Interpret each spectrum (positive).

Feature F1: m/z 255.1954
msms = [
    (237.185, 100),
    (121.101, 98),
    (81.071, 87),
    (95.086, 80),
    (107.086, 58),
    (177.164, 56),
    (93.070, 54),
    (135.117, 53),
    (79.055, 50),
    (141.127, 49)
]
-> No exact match. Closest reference: Brassylic acid, O=C(O)CCCCCCCCCCCC(=O)O ([M+H-H2O]+ 227.1642), shifted by +28.0313 (+C2H4). Ion formula C15H27O3+. The link is tentative. RT 10.2 min.
Fragment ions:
  79.055 C6H7+ loss of C9H20O3
  81.071 C6H9+ loss of C9H18O3
  93.070 C7H9+ loss of C8H18O3
  95.086 C7H11+ loss of C8H16O3
  107.086 C8H11+ loss of C7H16O3
  135.117 C10H15+ loss of C5H12O3
  177.164 C13H21+ loss of C2H6O3
  237.185 C15H25O2+ loss of H2O

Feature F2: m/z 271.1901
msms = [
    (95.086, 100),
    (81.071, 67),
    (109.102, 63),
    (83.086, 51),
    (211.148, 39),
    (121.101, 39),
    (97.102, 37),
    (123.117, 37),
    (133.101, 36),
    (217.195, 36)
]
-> Composition C15H27O4+; not identified further. Estimated probability 0.99. RT 10.3 min.
Fragment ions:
  81.071 C6H9+ loss of C9H18O4
  83.086 C6H11+ loss of C9H16O4
  95.086 C7H11+ loss of C8H16O4
  97.102 C7H13+ loss of C8H14O4
  109.102 C8H13+ loss of C7H14O4
  123.117 C9H15+ loss of C6H12O4

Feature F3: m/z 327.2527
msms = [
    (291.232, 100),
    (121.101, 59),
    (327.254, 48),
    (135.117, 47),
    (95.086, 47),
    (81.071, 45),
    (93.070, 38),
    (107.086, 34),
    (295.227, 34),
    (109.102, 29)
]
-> Composition C19H35O4+; not identified further. Estimated probability 1.00. RT 10.5 min.
Fragment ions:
  81.071 C6H9+
  93.070 C7H9+
  95.086 C7H11+
  107.086 C8H11+
  109.102 C8H13+
  135.117 C10H15+ loss of C9H20O4
  291.232 C19H31O2+ loss of 2 H2O
  327.254 C19H35O4+ precursor

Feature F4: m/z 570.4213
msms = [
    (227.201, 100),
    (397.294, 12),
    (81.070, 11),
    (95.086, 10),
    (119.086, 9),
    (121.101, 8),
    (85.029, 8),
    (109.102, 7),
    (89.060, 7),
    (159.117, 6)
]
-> Ion C28H60NO10+, likely [M+NH4]+ of C28H56O10; structure open. Estimated probability 0.95. RT 10.6 min.
Fragment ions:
  81.070 C6H9+
  85.029 C4H5O2+
  89.060 C4H9O2+
  95.086 C7H11+
  109.102 C8H13+
  119.086 C9H11+
  159.117 C12H15+
  227.201 C14H27O2+
Candidates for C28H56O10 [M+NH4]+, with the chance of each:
  CCCCCCCCCCCC(=O)OCCOCCOCCOCCOCCOCCOCCOCCO, p=49%
  something else, p=51%

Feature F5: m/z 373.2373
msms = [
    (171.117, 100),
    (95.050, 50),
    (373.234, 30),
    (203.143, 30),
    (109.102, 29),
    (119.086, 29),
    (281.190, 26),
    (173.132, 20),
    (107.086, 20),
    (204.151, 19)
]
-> Composition C23H33O4+; not identified further. Estimated probability 1.00. RT 10.6 min.
Fragment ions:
  95.050 C6H7O+
  107.086 C8H11+
  109.102 C8H13+
  119.086 C9H11+
  171.117 C13H15+
  173.132 C13H17+
  203.143 C14H19O+ loss of C9H14O3
  204.151 C14H20O+•
  281.190 C20H25O+ loss of C3H8O3
  373.234 C23H33O4+ precursor

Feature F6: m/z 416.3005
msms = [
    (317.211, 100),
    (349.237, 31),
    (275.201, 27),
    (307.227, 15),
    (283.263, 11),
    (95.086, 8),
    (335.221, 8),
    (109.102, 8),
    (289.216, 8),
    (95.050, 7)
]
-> Ion C22H42NO6+, likely [M+NH4]+ of C22H38O6; structure open. Estimated probability 0.96. RT 10.6 min.
Fragment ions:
  95.050 C6H7O+
  95.086 C7H11+
  109.102 C8H13+
  283.263 C18H35O2+ loss of C4H7NO4
  289.216 C19H29O2+ loss of C3H13NO4
  307.227 C19H31O3+ loss of C3H11NO3
  317.211 C20H29O3+ loss of C2H13NO3

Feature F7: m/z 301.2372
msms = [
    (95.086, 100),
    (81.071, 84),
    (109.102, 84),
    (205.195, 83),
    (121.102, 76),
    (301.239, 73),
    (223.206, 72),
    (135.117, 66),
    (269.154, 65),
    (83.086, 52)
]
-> Ion C17H33O4+, likely [M+H]+ of C17H32O4; structure open. Estimated probability 0.82. RT 10.6 min.
Fragment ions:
  81.071 C6H9+
  83.086 C6H11+
  95.086 C7H11+
  109.102 C8H13+ loss of C9H20O4
  135.117 C10H15+ loss of C7H18O4
  205.195 C15H25+ loss of C2H8O4
  223.206 C15H27O+ loss of C2H6O3
  301.239 C17H33O4+ precursor

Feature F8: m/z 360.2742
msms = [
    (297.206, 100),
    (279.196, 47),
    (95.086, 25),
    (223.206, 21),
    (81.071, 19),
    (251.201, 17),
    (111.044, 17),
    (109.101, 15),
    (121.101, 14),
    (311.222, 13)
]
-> Composition C19H38NO5+; not identified further. Estimated probability 1.00. RT 10.7 min.
Fragment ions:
  81.071 C6H9+
  95.086 C7H11+
  109.101 C8H13+
  111.044 C6H7O2+
  223.206 C15H27O+ loss of C4H11NO4
  251.201 C16H27O2+ loss of C3H11NO3
  279.196 C17H27O3+ loss of C2H11NO2
  297.206 C17H29O4+ loss of C2H9NO
  311.222 C18H31O4+ loss of CH7NO

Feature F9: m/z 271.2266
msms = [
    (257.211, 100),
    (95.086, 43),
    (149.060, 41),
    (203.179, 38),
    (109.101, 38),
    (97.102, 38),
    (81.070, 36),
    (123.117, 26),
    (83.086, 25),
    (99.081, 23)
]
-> Ion C16H31O3+, likely [M+H]+ of C16H30O3; structure open. Likely class: Fatty Acyls. Estimated probability 0.93. RT 10.7 min.
Fragment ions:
  81.070 C6H9+ loss of C10H22O3
  83.086 C6H11+ loss of C10H20O3
  95.086 C7H11+ loss of C9H20O3
  97.102 C7H13+ loss of C9H18O3
  99.081 C6H11O+ loss of C10H20O2
  109.101 C8H13+ loss of C8H18O3
  123.117 C9H15+ loss of C7H16O3
  203.179 C15H23+ loss of CH8O3
  257.211 C15H29O3+ loss of CH2

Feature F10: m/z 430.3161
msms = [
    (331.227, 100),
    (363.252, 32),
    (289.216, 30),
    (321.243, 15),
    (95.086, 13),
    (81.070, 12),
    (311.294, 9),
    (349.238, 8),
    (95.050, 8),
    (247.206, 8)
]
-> Ion C23H44NO6+, likely [M+NH4]+ of C23H40O6; structure open. Estimated probability 0.96. RT 10.8 min.
Fragment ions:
  81.070 C6H9+
  95.050 C6H7O+
  95.086 C7H11+
  321.243 C20H33O3+ loss of C3H11NO3
  331.227 C21H31O3+ loss of C2H13NO3
  349.238 C21H33O4+ loss of C2H11NO2

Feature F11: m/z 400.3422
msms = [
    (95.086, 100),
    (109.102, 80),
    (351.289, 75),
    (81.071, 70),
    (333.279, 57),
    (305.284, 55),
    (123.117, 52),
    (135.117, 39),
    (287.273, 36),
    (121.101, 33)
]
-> Ion C23H46NO4+, likely [M+NH4]+ of C23H42O4; structure open. Estimated probability 0.99. RT 11.0 min.
Fragment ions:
  81.071 C6H9+
  95.086 C7H11+
  109.102 C8H13+
  123.117 C9H15+
  135.117 C10H15+
  287.273 C21H35+ loss of C2H11NO4
  333.279 C22H37O2+ loss of CH9NO2

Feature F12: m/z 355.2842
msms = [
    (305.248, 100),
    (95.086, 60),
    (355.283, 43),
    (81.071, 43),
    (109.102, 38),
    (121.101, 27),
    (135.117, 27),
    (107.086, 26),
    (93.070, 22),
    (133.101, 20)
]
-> Ion C21H39O4+, likely [M+H]+ of C21H38O4; structure open. Estimated probability 0.76. RT 11.1 min.
Fragment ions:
  81.071 C6H9+
  93.070 C7H9+
  95.086 C7H11+
  107.086 C8H11+
  109.102 C8H13+
  135.117 C10H15+
  305.248 C20H33O2+ loss of CH6O2
  355.283 C21H39O4+ precursor

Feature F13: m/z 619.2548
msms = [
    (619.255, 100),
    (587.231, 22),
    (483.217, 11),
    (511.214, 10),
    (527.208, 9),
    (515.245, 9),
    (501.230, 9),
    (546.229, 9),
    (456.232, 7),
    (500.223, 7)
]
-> Ion C36H35N4O6+, likely [M+H]+ of C36H34N4O6; structure open. Likely class: Tetrapyrroles and derivatives. Estimated probability 0.95. RT 11.4 min.
Fragment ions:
  483.217 C29H29N3O4+•
  500.223 C34H30NO3+ loss of C2H5N3O3
  501.230 C32H29N4O2+ loss of C4H6O4
  527.208 C33H27N4O3+ loss of C3H8O3
  546.229 C35H32NO5+ loss of CH3N3O
  587.231 C35H31N4O5+ loss of CH4O
  619.255 C36H35N4O6+ precursor

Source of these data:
Source given for the study: environmental samples
Acquired on: Q Exactive
Preparation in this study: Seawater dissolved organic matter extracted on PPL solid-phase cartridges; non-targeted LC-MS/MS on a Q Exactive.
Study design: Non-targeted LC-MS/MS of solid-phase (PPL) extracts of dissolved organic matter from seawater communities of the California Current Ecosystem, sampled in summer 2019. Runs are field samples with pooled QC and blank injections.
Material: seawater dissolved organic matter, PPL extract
Extract: PPL solid-phase extraction
Setting: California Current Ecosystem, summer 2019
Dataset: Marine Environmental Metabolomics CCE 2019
